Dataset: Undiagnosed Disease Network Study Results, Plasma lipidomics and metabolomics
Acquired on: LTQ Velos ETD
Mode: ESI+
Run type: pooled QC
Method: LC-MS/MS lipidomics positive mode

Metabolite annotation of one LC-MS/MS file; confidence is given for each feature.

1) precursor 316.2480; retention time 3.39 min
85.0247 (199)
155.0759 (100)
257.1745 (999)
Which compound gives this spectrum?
Ion formula C17H34NO4+; adduct and structure open. Likely class: Fatty Acyls.
Peak formulas, by exact mass: 257.1745: C14H25O4+ (loss of C3H9N)

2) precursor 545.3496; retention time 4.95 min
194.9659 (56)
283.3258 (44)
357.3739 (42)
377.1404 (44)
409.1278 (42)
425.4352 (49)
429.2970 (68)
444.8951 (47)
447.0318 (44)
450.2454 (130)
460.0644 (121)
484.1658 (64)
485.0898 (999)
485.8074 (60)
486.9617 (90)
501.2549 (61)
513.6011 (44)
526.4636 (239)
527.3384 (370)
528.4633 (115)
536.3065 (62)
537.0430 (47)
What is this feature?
Unknown.

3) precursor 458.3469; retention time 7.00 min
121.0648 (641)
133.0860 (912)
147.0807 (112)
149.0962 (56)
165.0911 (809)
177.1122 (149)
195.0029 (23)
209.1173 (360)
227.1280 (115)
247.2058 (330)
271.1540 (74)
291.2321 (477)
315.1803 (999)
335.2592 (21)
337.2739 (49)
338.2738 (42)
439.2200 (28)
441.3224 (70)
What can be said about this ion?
C25H48NO6+; most likely C25H44O6 as [M+NH4]+. No structure assigned. Likely class: Benzene and substituted derivatives.
Structure candidates for C25H44O6 [M+NH4]+, most likely first: 0.43 CCCCCCC(C)(C)c1ccc(OCCOCCOCCOCCOCCO)cc1; 0.11 CCCCCCCCCc1ccc(OCCOCCOCCOCCOCCO)cc1; 0.04 CCCCCC(C)(CC)c1ccc(OCCOCCOCCOCCOCCO)cc1; 0.04 CCC(C)CCC(CC)c1ccc(OCCOCCOCCOCCOCCO)cc1; 0.38 something else
Peak formulas, by exact mass: 121.0648: C8H9O+; 147.0807: C10H11O+; 149.0962: C10H13O+; 165.0911: C10H13O2+; 209.1173: C12H17O3+; 227.1280: C12H19O4+; 247.2058: C17H27O+; 271.1540: C14H23O5+; 315.1803: C16H27O6+; 337.2739: C21H37O3+; 441.3224: C25H45O6+ (loss of NH3)

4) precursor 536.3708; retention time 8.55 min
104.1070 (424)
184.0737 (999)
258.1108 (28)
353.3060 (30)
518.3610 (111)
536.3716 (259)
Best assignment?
Level 3: LPC 19:1 | C27H54NO7P | [M+H]+.
Peak formulas, by exact mass: 104.1070: C5H14NO+; 184.0737: C5H15NO4P+; 518.3610: C27H53NO6P+ (loss of H2O); 536.3716: C27H55NO7P+ (precursor)

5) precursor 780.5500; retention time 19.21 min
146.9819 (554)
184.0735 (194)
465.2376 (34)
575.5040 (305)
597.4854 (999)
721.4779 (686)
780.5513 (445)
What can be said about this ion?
C42H80NNaO8P+; most likely C42H80NO8P as [M+Na]+. No structure assigned. Likely class: Glycerophospholipids.
Peak formulas, by exact mass: 146.9819: C2H5NaO4P+; 575.5040: C37H67O4+; 721.4779: C39H71NaO8P+ (loss of C3H9N); 780.5513: C42H80NNaO8P+ (precursor)

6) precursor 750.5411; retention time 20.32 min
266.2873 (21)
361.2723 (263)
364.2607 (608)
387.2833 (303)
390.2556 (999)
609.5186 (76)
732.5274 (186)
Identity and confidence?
C43H77NO7P+; most likely C43H76NO7P as [M+H]+. No structure assigned. Likely class: Glycerophospholipids.
Peak formulas, by exact mass: 364.2607: C18H39NO4P+

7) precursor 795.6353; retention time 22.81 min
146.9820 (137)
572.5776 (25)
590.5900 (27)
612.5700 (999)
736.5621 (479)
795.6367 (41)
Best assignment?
C44H89N2NaO6P+; most likely C44H89N2O6P as [M+Na]+. No structure assigned. Likely class: Sphingolipids.
Peak formulas, by exact mass: 146.9820: C2H5NaO4P+; 736.5621: C41H80NNaO6P+ (loss of C3H9N); 795.6367: C44H89N2NaO6P+ (precursor)

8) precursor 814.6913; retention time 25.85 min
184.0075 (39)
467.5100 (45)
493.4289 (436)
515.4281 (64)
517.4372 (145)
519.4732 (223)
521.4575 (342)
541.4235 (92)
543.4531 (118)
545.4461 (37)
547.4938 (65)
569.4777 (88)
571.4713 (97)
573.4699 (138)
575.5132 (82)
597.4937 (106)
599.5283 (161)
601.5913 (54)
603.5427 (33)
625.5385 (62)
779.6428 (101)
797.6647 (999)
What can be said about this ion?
Ion formula C51H92NO6+; adduct and structure open. Likely class: Glycerolipids.
Peak formulas, by exact mass: 493.4289: C34H55NO+•; 521.4575: C33H61O4+; 541.4235: C35H57O4+; 547.4938: C32H67O6+; 569.4777: C34H65O6+; 571.4713: C37H63O4+; 599.5283: C39H69NO3+•; 601.5913: C41H77O2+; 625.5385: C38H73O6+; 797.6647: C51H89O6+ (loss of NH3)

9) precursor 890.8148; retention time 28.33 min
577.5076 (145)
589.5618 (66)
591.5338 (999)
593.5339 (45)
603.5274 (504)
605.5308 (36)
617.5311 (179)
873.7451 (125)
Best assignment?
C56H108NO6+; most likely C56H104O6 as [M+NH4]+. No structure assigned. Likely class: Glycerolipids.
Peak formulas, by exact mass: 577.5076: C36H67NO4+•; 591.5338: C38H71O4+
